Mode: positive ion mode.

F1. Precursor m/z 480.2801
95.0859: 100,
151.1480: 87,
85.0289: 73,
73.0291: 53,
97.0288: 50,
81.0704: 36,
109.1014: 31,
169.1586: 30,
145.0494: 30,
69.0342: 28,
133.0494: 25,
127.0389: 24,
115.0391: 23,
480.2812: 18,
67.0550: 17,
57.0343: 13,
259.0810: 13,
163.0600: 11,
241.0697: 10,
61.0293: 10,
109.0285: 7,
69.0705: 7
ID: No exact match. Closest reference: Linalyl beta-vicianoside, C=CC(C)(CCC=C(C)C)OC1OC(COC2OCC(O)C(O)C2O)C(O)C(O)C1O ([M+NH4]+ 466.2647), shifted by +14.0157 (+CH2). (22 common, 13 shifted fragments) Formula C22H38O10, [M+NH4]+. Likely change: one more CH2 (methylated form or homolog). The formula is firmer than the structure. Collision energy 27.5.
Assigned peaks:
480.2812 C22H42NO10+ (precursor)
259.0810 C11H15O7+
163.0600 C6H11O5+
151.1480 C11H19+
145.0494 C6H9O4+
133.0494 C5H9O4+
127.0389 C6H7O3+
115.0391 C5H7O3+
109.1014 C8H13+
109.0285 C6H5O2+
97.0288 C5H5O2+
95.0859 C7H11+
85.0289 C4H5O2+
81.0704 C6H9+
73.0291 C3H5O2+
69.0705 C5H9+
69.0342 C4H5O+
67.0550 C5H7+
61.0293 C2H5O2+
57.0343 C3H5O+

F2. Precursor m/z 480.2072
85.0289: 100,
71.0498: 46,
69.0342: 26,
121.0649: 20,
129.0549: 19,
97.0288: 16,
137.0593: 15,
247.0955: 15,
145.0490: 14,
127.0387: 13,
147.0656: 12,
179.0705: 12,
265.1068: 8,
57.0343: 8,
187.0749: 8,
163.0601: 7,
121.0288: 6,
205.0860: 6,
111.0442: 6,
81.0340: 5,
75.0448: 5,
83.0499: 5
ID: [M+NH4]+ of C20H30O12. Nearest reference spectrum Verbasoside, CC1OC(OC2C(O)C(CO)OC(OCCc3ccc(O)c(O)c3)C2O)C(O)C(O)C1O; the fit is partial, so an isomer is as likely. Collision energy 27.5.
Assigned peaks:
179.0705 C10H11O3+
147.0656 C6H11O4+
145.0490 C6H9O4+
137.0593 C8H9O2+
129.0549 C6H9O3+
127.0387 C6H7O3+
121.0288 C7H5O2+
111.0442 C6H7O2+
97.0288 C5H5O2+
85.0289 C4H5O2+
83.0499 C5H7O+
75.0448 C3H7O2+
71.0498 C4H7O+
69.0342 C4H5O+

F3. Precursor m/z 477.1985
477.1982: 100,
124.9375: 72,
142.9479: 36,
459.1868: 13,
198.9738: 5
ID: No confident match or formula. Collision energy 27.5.

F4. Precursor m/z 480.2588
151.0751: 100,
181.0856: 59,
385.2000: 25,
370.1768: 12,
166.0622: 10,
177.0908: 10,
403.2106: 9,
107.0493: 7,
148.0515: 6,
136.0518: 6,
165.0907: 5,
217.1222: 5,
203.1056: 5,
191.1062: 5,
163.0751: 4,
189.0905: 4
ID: C25H38NO8+; most likely C25H34O8 as [M+NH4]+. No structure assigned. Likely class: Dibenzylbutane lignans. Collision energy 27.5.
Assigned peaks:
403.2106 C23H31O6+ (C2H7NO2 lost)
385.2000 C23H29O5+ (C2H9NO3 lost)
370.1768 C22H26O5+•
217.1222 C14H17O2+
191.1062 C12H15O2+
189.0905 C12H13O2+
181.0856 C10H13O3+
177.0908 C11H13O2+
165.0907 C10H13O2+
163.0751 C10H11O2+
151.0751 C9H11O2+
107.0493 C7H7O+

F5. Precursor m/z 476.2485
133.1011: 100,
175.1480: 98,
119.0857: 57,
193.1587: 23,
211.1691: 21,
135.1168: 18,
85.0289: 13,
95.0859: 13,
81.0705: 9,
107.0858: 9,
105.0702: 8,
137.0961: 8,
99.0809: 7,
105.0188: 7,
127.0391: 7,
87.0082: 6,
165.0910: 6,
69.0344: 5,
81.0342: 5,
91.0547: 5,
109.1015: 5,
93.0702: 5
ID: C22H38NO10+; most likely C22H34O10 as [M+NH4]+. No structure assigned. Likely class: Prenol lipids. Collision energy 27.5.
Assigned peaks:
211.1691 C13H23O2+
193.1587 C13H21O+
175.1480 C13H19+
165.0910 C10H13O2+
137.0961 C9H13O+
135.1168 C10H15+
133.1011 C10H13+
127.0391 C6H7O3+
119.0857 C9H11+
109.1015 C8H13+
107.0858 C8H11+
105.0702 C8H9+
105.0188 C3H5O4+
99.0809 C6H11O+
95.0859 C7H11+
93.0702 C7H9+
91.0547 C7H7+
87.0082 C3H3O3+
85.0289 C4H5O2+
81.0705 C6H9+
81.0342 C5H5O+
69.0344 C4H5O+

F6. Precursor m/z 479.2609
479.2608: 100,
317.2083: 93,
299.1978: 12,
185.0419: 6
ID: C24H40NaO8+; most likely C24H40O8 as [M+Na]+. No structure assigned. Collision energy 27.5.
Assigned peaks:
479.2608 C24H40NaO8+ (precursor)
317.2083 C18H30NaO3+
299.1978 C18H28NaO2+
185.0419 C6H10NaO5+

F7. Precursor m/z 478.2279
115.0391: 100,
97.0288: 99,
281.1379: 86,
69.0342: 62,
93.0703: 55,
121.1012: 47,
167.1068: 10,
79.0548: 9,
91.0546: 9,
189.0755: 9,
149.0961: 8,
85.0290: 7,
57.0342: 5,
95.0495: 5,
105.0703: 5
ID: C21H36NO11+; most likely C21H32O11 as [M+NH4]+. No structure assigned. Collision energy 27.5.
Assigned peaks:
281.1379 C15H21O5+
189.0755 C8H13O5+
167.1068 C10H15O2+
149.0961 C10H13O+
121.1012 C9H13+
115.0391 C5H7O3+
105.0703 C8H9+
97.0288 C5H5O2+
95.0495 C6H7O+
93.0703 C7H9+
91.0546 C7H7+
85.0290 C4H5O2+
79.0548 C6H7+
69.0342 C4H5O+
57.0342 C3H5O+

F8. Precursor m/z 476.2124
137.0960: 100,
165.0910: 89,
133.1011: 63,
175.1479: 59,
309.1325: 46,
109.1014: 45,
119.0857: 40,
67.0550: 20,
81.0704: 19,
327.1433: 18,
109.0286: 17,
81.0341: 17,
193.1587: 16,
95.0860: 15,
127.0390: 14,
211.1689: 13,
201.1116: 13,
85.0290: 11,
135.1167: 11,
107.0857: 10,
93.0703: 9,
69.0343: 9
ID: Tentative composition C21H34NO11+. Collision energy 27.5.
Assigned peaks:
327.1433 C16H23O7+
309.1325 C16H21O6+
211.1689 C13H23O2+
201.1116 C10H17O4+
193.1587 C13H21O+
175.1479 C13H19+
165.0910 C10H13O2+
137.0960 C9H13O+
135.1167 C10H15+
133.1011 C10H13+
127.0390 C6H7O3+
119.0857 C9H11+
109.1014 C8H13+
109.0286 C6H5O2+
107.0857 C8H11+
95.0860 C7H11+
93.0703 C7H9+
85.0290 C4H5O2+
81.0704 C6H9+
81.0341 C5H5O+
69.0343 C4H5O+
67.0550 C5H7+

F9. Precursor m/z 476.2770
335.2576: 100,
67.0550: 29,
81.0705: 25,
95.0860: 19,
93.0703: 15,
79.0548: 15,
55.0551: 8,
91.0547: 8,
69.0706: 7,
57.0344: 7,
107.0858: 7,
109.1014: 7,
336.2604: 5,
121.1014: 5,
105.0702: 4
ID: Fragments are those of a lysophosphatidylethanolamine. Mass fits LPE 18:3, C23H42NO7P, as [M+H]+. Collision energy 27.5.
Assigned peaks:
335.2576 C21H35O3+
121.1014 C9H13+
109.1014 C8H13+
107.0858 C8H11+
105.0702 C8H9+
95.0860 C7H11+
93.0703 C7H9+
91.0547 C7H7+
81.0705 C6H9+
79.0548 C6H7+
69.0706 C5H9+
67.0550 C5H7+
57.0344 C3H5O+
55.0551 C4H7+

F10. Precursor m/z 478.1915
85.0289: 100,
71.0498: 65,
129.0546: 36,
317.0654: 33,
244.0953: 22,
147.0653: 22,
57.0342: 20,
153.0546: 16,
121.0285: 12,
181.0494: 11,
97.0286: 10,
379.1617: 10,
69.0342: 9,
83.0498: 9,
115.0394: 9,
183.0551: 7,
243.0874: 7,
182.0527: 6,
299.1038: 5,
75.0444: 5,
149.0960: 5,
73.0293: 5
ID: [M+NH4]+ of C20H28O12; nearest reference COC(=O)c1ccccc1OC1OC(CO)C(O)C(O)C1OC1OC(C)C(O)C(O)C1O, or a close isomer. Collision energy 27.5.
Assigned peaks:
153.0546 C8H9O3+
147.0653 C6H11O4+
129.0546 C6H9O3+
121.0285 C7H5O2+
97.0286 C5H5O2+
85.0289 C4H5O2+
83.0498 C5H7O+
75.0444 C3H7O2+
73.0293 C3H5O2+
71.0498 C4H7O+
69.0342 C4H5O+
57.0342 C3H5O+

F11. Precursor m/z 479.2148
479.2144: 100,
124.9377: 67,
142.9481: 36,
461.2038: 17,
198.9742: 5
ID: Not annotated. Collision energy 27.5.

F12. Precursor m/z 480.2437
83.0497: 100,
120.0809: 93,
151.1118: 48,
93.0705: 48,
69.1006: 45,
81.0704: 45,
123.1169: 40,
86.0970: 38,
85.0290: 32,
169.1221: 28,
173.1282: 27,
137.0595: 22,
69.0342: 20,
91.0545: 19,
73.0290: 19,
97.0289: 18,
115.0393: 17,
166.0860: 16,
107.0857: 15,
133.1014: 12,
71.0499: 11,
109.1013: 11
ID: The ion is C21H38NO11+. Collision energy 27.5.
Assigned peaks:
169.1221 C10H17O2+
166.0860 C9H12NO2+
151.1118 C10H15O+
137.0595 C8H9O2+
133.1014 C10H13+
123.1169 C9H15+
115.0393 C5H7O3+
109.1013 C8H13+
107.0857 C8H11+
97.0289 C5H5O2+
93.0705 C7H9+
91.0545 C7H7+
85.0290 C4H5O2+
83.0497 C5H7O+
81.0704 C6H9+
73.0290 C3H5O2+
71.0499 C4H7O+
69.0342 C4H5O+

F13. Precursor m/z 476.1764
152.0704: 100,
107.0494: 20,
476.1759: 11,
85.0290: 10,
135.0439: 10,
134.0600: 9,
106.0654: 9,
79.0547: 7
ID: The ion is C20H30NO12+. Collision energy 27.5.
Assigned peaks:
476.1759 C20H30NO12+ (precursor)
152.0704 C8H10NO2+
135.0439 C8H7O2+
134.0600 C8H8NO+
107.0494 C7H7O+
106.0654 C7H8N+
85.0290 C4H5O2+
79.0547 C6H7+

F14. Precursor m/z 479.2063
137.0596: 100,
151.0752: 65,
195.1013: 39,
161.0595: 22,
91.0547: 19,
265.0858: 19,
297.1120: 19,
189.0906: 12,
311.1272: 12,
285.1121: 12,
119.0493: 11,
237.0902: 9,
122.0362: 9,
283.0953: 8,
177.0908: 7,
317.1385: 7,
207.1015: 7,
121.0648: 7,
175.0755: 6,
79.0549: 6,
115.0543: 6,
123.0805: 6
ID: The ion is C28H31O7+. Collision energy 27.5.
Assigned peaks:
317.1385 C18H21O5+
311.1272 C19H19O4+
297.1120 C18H17O4+
285.1121 C17H17O4+
265.0858 C17H13O3+
237.0902 C16H13O2+
207.1015 C12H15O3+
195.1013 C11H15O3+
189.0906 C12H13O2+
177.0908 C11H13O2+
175.0755 C11H11O2+
161.0595 C10H9O2+
151.0752 C9H11O2+
137.0596 C8H9O2+
123.0805 C8H11O+
121.0648 C8H9O+
119.0493 C8H7O+
115.0543 C9H7+
91.0547 C7H7+
79.0549 C6H7+

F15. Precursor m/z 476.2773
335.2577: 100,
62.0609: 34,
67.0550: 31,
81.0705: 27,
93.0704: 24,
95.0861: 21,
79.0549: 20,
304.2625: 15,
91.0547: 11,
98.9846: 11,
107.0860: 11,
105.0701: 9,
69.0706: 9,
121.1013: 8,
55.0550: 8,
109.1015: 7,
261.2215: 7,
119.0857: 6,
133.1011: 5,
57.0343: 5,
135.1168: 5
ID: Fragments are those of a lysophosphatidylethanolamine. Mass fits LPE 18:3, C23H42NO7P, as [M+H]+. Double-bond position and branching are not determined. Collision energy 27.5.
Assigned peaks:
335.2577 C21H35O3+
304.2625 C20H34NO+
261.2215 C18H29O+
135.1168 C10H15+
133.1011 C10H13+
121.1013 C9H13+
119.0857 C9H11+
109.1015 C8H13+
107.0860 C8H11+
105.0701 C8H9+
98.9846 H4O4P+
95.0861 C7H11+
93.0704 C7H9+
91.0547 C7H7+
81.0705 C6H9+
79.0549 C6H7+
69.0706 C5H9+
67.0550 C5H7+
62.0609 C2H8NO+
57.0343 C3H5O+
55.0550 C4H7+

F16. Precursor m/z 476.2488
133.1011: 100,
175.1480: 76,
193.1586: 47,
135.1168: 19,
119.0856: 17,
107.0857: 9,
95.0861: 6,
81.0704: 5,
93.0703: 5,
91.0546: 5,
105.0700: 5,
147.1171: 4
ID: C22H38NO10+; most likely C22H34O10 as [M+NH4]+. No structure assigned. Likely class: Prenol lipids. Collision energy 27.5.
Assigned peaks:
193.1586 C13H21O+
175.1480 C13H19+
147.1171 C11H15+
135.1168 C10H15+
133.1011 C10H13+
119.0856 C9H11+
107.0857 C8H11+
105.0700 C8H9+
95.0861 C7H11+
93.0703 C7H9+
91.0546 C7H7+
81.0704 C6H9+

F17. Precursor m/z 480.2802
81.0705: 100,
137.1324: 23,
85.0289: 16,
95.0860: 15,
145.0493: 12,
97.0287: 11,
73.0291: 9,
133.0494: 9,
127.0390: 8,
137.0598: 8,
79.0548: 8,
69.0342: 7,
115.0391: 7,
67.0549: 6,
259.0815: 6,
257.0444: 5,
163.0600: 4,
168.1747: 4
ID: C22H42NO10+; most likely C22H38O10 as [M+NH4]+. No structure assigned. Collision energy 27.5.
Assigned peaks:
259.0815 C11H15O7+
168.1747 C11H22N+
163.0600 C6H11O5+
145.0493 C6H9O4+
137.1324 C10H17+
137.0598 C8H9O2+
133.0494 C5H9O4+
127.0390 C6H7O3+
115.0391 C5H7O3+
97.0287 C5H5O2+
95.0860 C7H11+
85.0289 C4H5O2+
81.0705 C6H9+
79.0548 C6H7+
73.0291 C3H5O2+
69.0342 C4H5O+
67.0549 C5H7+

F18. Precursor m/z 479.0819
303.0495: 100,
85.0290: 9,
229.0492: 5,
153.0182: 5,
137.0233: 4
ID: Level 2: Quercetin-3-O-glucuronide | C21H18O13 | [M+H]+ | O=C(O)C1OC(Oc2c(-c3ccc(O)c(O)c3)oc3cc(O)cc(O)c3c2=O)C(O)C(O)C1O A positional isomer or stereoisomer could give the same spectrum. Class: Flavonoids. Collision energy 27.5.
Assigned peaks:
303.0495 C15H11O7+
229.0492 C13H9O4+
153.0182 C7H5O4+
137.0233 C7H5O3+
85.0290 C4H5O2+

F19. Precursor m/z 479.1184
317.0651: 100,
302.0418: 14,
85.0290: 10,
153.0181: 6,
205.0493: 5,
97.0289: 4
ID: C22H22O12, seen as [M+H]+. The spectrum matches Isorhamnetin-3-O-glucoside, COc1cc(-c2oc3cc(O)cc(O)c3c(=O)c2OC2OC(CO)C(O)C(O)C2O)ccc1O (MSI level 2). Isomers are not excluded. Class: Phenylpropanoids and polyketides / Flavonoids. Collision energy 27.5.
Assigned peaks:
317.0651 C16H13O7+
302.0418 C15H10O7+•
153.0181 C7H5O4+
97.0289 C5H5O2+
85.0290 C4H5O2+

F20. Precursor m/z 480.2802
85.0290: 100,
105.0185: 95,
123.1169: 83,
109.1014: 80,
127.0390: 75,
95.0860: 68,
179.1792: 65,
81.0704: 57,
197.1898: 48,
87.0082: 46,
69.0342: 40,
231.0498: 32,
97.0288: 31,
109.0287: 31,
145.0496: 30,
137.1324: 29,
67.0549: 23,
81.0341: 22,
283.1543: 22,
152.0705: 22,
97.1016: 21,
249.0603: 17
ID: The ion is C22H42NO10+. Collision energy 27.5.
Assigned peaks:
249.0603 C9H13O8+
231.0498 C9H11O7+
197.1898 C13H25O+
179.1792 C13H23+
152.0705 C8H10NO2+
145.0496 C6H9O4+
137.1324 C10H17+
127.0390 C6H7O3+
123.1169 C9H15+
109.1014 C8H13+
109.0287 C6H5O2+
105.0185 C3H5O4+
97.1016 C7H13+
97.0288 C5H5O2+
95.0860 C7H11+
87.0082 C3H3O3+
85.0290 C4H5O2+
81.0704 C6H9+
81.0341 C5H5O+
69.0342 C4H5O+
67.0549 C5H7+

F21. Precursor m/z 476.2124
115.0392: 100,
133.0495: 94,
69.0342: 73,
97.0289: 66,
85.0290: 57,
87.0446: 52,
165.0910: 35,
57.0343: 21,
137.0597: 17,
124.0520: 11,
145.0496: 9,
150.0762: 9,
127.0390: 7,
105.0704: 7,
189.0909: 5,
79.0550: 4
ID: Level 3: related to the [M+NH4]+ ion of Darendoside A, OCC1OC(OCCc2ccc(O)cc2)C(OC2OCC(O)(CO)C2O)C(O)C1O, with +C2H2 (+26.0157 Da). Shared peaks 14, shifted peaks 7. So [M+NH4]+ of C21H30O11. Most simply C2H2 more (two carbons and a double bond), position undetermined. Treat the relationship as a lead only. Collision energy 27.5.
Assigned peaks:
189.0909 C12H13O2+
150.0762 C5H12NO4+
145.0496 C6H9O4+
137.0597 C8H9O2+
133.0495 C5H9O4+
127.0390 C6H7O3+
124.0520 C7H8O2+•
115.0392 C5H7O3+
97.0289 C5H5O2+
87.0446 C4H7O2+
85.0290 C4H5O2+
69.0342 C4H5O+
57.0343 C3H5O+

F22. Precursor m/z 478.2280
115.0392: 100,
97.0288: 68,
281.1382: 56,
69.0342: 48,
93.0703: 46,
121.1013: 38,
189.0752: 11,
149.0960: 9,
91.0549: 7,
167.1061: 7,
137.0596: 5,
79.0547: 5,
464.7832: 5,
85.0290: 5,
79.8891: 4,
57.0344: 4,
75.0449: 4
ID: C21H36NO11+; most likely C21H32O11 as [M+NH4]+. No structure assigned. Collision energy 27.5.
Assigned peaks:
281.1382 C15H21O5+
189.0752 C8H13O5+
167.1061 C10H15O2+
149.0960 C10H13O+
137.0596 C8H9O2+
121.1013 C9H13+
115.0392 C5H7O3+
97.0288 C5H5O2+
93.0703 C7H9+
91.0549 C7H7+
85.0290 C4H5O2+
79.0547 C6H7+
75.0449 C3H7O2+
69.0342 C4H5O+
57.0344 C3H5O+

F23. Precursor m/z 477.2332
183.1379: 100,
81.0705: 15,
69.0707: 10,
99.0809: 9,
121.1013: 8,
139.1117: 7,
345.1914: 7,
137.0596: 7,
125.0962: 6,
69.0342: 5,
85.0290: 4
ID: C22H37O11+; most likely C22H36O11 as [M+H]+. No structure assigned. Collision energy 27.5.
Assigned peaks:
345.1914 C17H29O7+
183.1379 C11H19O2+
139.1117 C9H15O+
137.0596 C8H9O2+
125.0962 C8H13O+
121.1013 C9H13+
99.0809 C6H11O+
85.0290 C4H5O2+
81.0705 C6H9+
69.0707 C5H9+
69.0342 C4H5O+

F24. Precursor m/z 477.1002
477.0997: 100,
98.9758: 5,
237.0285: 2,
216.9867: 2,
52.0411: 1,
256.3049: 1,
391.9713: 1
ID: No confident match or formula. Collision energy 27.5.

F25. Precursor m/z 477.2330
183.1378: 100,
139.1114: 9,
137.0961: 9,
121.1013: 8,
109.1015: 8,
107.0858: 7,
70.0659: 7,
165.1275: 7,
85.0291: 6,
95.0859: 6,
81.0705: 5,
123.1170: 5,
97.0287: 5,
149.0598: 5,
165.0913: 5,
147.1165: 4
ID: The ion is C22H37O11+. Collision energy 27.5.
Assigned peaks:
183.1378 C11H19O2+
165.1275 C11H17O+
165.0913 C10H13O2+
149.0598 C9H9O2+
147.1165 C11H15+
139.1114 C9H15O+
137.0961 C9H13O+
123.1170 C9H15+
121.1013 C9H13+
109.1015 C8H13+
107.0858 C8H11+
97.0287 C5H5O2+
95.0859 C7H11+
85.0291 C4H5O2+
81.0705 C6H9+

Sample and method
Source given for the study: Clematis chinensis
Instrument: Q Exactive
Data set: Reference metabolome of Clematis chinensis, several tissues, redundant spectra removed
